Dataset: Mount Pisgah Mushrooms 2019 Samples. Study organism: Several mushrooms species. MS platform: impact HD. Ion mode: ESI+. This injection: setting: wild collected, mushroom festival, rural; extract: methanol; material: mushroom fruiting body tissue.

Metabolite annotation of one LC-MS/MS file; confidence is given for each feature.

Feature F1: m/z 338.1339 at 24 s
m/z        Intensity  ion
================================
96.9992    121
116.0435   200
127.0128   104
128.0446   185        C4H6N3O2+
152.0105   93
154.0267   109
161.0456   118
176.0700   119        C10H10NO2+
188.0714   220        C11H10NO2+
194.0614   999        C10H9FNO2+
214.0893   476        C10H16NO2S+
218.0480   99
224.0742   127        C11H14NO2S+
242.0860   336
254.0869   227        C15H14N2S+•
260.0976   232
302.1112   162        C16H17FN3S+
320.1221   258        C16H19FN3OS+
Annotation: C16H21FN3O2S+ fits the precursor and fragments; [M+H]+ of C16H20FN3O2S. Structure not assigned.

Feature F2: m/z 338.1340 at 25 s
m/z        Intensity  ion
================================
96.9994    118
116.0432   197
127.0123   114
128.0447   173        C4H6N3O2+
137.0210   209        C5H3N3O2+•
143.0329   103        C7H8FS+
154.0266   113
161.0456   142
176.0702   116        C10H10NO2+
188.0715   223        C11H10NO2+
194.0615   999        C10H9FNO2+
214.0890   497        C10H16NO2S+
224.0744   105        C11H14NO2S+
242.0859   321
254.0865   232        C15H14N2S+•
260.0982   210
302.1098   159        C16H18N2O2S+•
320.1230   211        C16H19FN3OS+
Annotation: Level 4: C16H20FN3O2S | [M+H]+.

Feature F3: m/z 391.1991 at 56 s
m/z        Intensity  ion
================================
116.0433   106
128.0808   44
144.0564   51
164.0845   110
185.0777   69         C10H11F2O+
194.0979   58         C11H13FNO+
212.1100   174
213.1158   34
229.1381   67         C16H18F+
230.1216   999
231.1250   117
242.0861   49
248.1327   56
307.1526   338        C18H20F3N+•
308.1559   61
355.1753   250        C22H23F2NO+•
356.1789   53
373.1877   66         C22H24F3N2+
Annotation: Best formula C22H25F3N2O as [M+H]+; not identified further.

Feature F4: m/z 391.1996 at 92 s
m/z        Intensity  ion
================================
86.0663    36
116.0436   93
128.0810   44
164.0845   137
194.0966   52
212.1098   178
213.1147   43
229.1377   52         C16H18F+
230.1217   999
231.1244   124
242.0859   44
248.1336   54
307.1526   358        C18H20F3N+•
308.1558   65
337.1646   41
355.1760   257        C22H23F2NO+•
356.1804   48
373.1878   61         C22H24F3N2+
Annotation: Formula C22H25F3N2O ([M+H]+), rings plus double bonds: 10. No structure assigned.

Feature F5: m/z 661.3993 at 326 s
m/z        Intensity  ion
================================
227.1369   116
245.1487   529
246.1520   99
307.1091   25
325.1202   999
326.1233   190
327.1252   21
399.1597   24
643.3892   56         C33H49F2N8O3+
644.3895   25
661.3992   344        C33H51F2N8O4+ (precursor)
Annotation: C33H51F2N8O4+ fits the precursor and fragments; [M+H]+ of C33H50F2N8O4. Structure not assigned.

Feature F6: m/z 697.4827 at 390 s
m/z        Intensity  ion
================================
81.0402    59
95.0560    79
109.0738   125
133.0739   80
161.1083   58
173.0022   59
245.2079   83
262.2371   86
263.2225   295        C14H31O4+
264.2236   65
276.2575   84
319.2475   58         C17H35O5+
337.2649   180
561.4826   107
599.5009   999        C39H67O4+
600.5092   371        C39H68O4+•
601.5085   101
602.5054   54
Annotation: C39H70O8P+; most likely C39H69O8P as [M+H]+. No structure assigned. Likely class: Glycerophospholipids. (p = 0.91)
